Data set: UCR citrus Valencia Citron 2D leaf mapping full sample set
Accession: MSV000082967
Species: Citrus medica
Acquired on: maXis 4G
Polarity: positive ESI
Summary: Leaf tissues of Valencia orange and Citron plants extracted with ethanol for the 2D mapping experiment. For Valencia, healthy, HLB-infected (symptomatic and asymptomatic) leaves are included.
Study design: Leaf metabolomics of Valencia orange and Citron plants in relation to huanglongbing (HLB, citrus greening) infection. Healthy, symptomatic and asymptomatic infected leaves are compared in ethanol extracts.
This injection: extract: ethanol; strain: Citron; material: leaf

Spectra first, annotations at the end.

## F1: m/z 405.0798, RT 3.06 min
strong (>30%): 177.0547 [C10H9O3+] 199.0364 [C10H8NaO3+] 229.0313 [C7H10NaO7+] 405.0751 [precursor]
medium (5-30%): 178.0556 179.0589 198.9895 200.0402 211.0298 310.1130
## F2: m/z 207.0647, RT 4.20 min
strong (>30%): 207.0648 [precursor]
medium (5-30%): 164.0461 192.0399
weak (<5%): 121.0631 [C8H9O+] 136.0500 148.0524 149.0209 151.0752 [C9H11O2+] 163.0395 [C9H7O3+] 163.0751 [C10H11O2+]
## F3: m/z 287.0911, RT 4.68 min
strong (>30%): 201.0175 203.0330 [C11H7O4+]
medium (5-30%): 173.0267 185.0206 199.0754 [C13H11O2+] 202.0210 227.0707 [C14H11O3+] 269.0784 [C16H13O4+] 270.0811 287.0870
## F4: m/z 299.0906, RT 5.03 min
strong (>30%): 231.0269 [C12H7O5+]
medium (5-30%): 135.0827 139.1196 140.9175 145.0464 147.0445 [C9H7O2+] 188.0109 201.0065 203.0282 229.0488 [C13H9O4+]
## F5: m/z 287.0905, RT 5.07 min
strong (>30%): 203.0334 [C11H7O4+ (piece *Oc1c2ccoc2cc2oc(=O)ccc12)] 287.0901 [precursor]
medium (5-30%): 85.0634 204.0366
weak (<5%): 147.0433 [C9H7O2+]
## F6: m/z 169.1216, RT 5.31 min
strong (>30%): 123.1176 [C9H15+] 169.1234 [precursor]
medium (5-30%): 81.0687 [C6H9+] 109.1023 124.1224 131.0611 151.1107 [C10H15O+] 153.1256
weak (<5%): 95.0835 97.0811
## F7: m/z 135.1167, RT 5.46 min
strong (>30%): 135.1174 [precursor]
medium (5-30%): 92.0637 93.0706 [C7H9+] 106.0393 107.0858 [C8H11+] 112.0435 117.0368
weak (<5%): 105.0622
## F8: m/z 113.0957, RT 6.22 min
strong (>30%): 113.0965 [precursor]
medium (5-30%): 95.0856 [C7H11+] 96.0825
weak (<5%): 90.9437 92.0004 97.9894
## F9: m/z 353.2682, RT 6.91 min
strong (>30%): 243.2109 [C18H27+] 261.2194 [C18H29O+] 335.2581 [C21H35O3+] 353.2640 [precursor]
medium (5-30%): 81.0702 123.1143 135.1180 233.2261 [C17H29+] 262.2223 277.1409
## F10: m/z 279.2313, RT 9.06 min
strong (>30%): 109.0998 [C8H13+] 123.1151 137.1314 [C10H17+] 279.2305 [precursor]
medium (5-30%): 81.0693 [C6H9+] 95.0851 [C7H11+] 137.0918 195.1420 223.1675 [C14H23O2+] 261.2211 [C18H29O+]
## F11: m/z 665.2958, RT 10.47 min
strong (>30%): 573.2477 574.2457 [C34H38FNO4P+] 647.2845 [C37H42F2N2O4P+]
medium (5-30%): 407.2323 475.1708 486.2080 499.2095 545.2242 601.2506 648.2849

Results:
F1 (405.0798): Ion C17H18NaO10+, likely [M+Na]+ of C17H18O10; structure open. Estimated probability 0.92.
Possible structures for C17H18O10 [M+Na]+ (probability): COC(=O)C(O)C1OC(=O)C(O)C1OC(=O)C=Cc1ccc(O)c(OC)c1 (10%) | COC(=O)C(CC(=O)O)C(OC(=O)C=Cc1ccc(O)c(OC)c1)C(=O)O (in silico) (8%) | COC(=O)C(OC(=O)C=Cc1ccc(O)c(OC)c1)C(CC(=O)O)C(=O)O (in silico) (3%) | not listed (79%)
F2 (207.0647): C11H10O4, seen as [M+H]+. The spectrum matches Citropten, COc1cc(OC)c2ccc(=O)oc2c1 (MSI level 2).
F3 (287.0911): Ion C16H15O5+, likely [M+H]+ of C16H14O5; structure open.
Possible structures for C16H14O5 [M+H]+ (probability): HY-N3480, C=C(C)C(O)COc1c2occc2cc2ccc(=O)oc12 (6%) | 9-(2-hydroxy-3-methylbut-2-enoxy)furo[3,2-g]chromen-7-one, CC(C)=C(O)COc1c2occc2cc2ccc(=O)oc12 (5%) | not listed (89%)
F4 (299.0906): Composition C17H15O5+; not identified further.
Possible structures for C17H16O6 [M+H-H2O]+ (probability): Apaensin, C=C(C)C(O)COc1c2ccoc2c(OC)c2oc(=O)ccc12 (13%) | C=C(C)C(O)COc1c2occc2c(OC)c2ccc(=O)oc12 (6%) | not listed (81%)
F5 (287.0905): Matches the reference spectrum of Oxypeucedanin. Formula C16H14O5, ion [M+H]+, structure CC1(C)OC1COc1c2ccoc2cc2oc(=O)ccc12.
F6 (169.1216): Composition C10H17O2+; not identified further.
F7 (135.1167): Composition C10H15+; not identified further. Estimated probability 1.00.
F8 (113.0957): Ion C7H13O+, likely [M+H]+ of C7H12O; structure open. Estimated probability 0.91.
Possible structures for C7H12O [M+H]+ (probability): 2-methylcyclohexanone, CC1CCCCC1=O (37%) | 5-Methyl-5-hexen-2-one, C=C(C)CCC(C)=O (4%) | not listed (59%)
F9 (353.2682): Tentative: MG 18:3 (C21H36O4, [M+H]+).
F10 (279.2313): Composition C18H31O2+; not identified further.
F11 (665.2958): Best formula C37H43F2N2O5P as [M+H]+; not identified further.
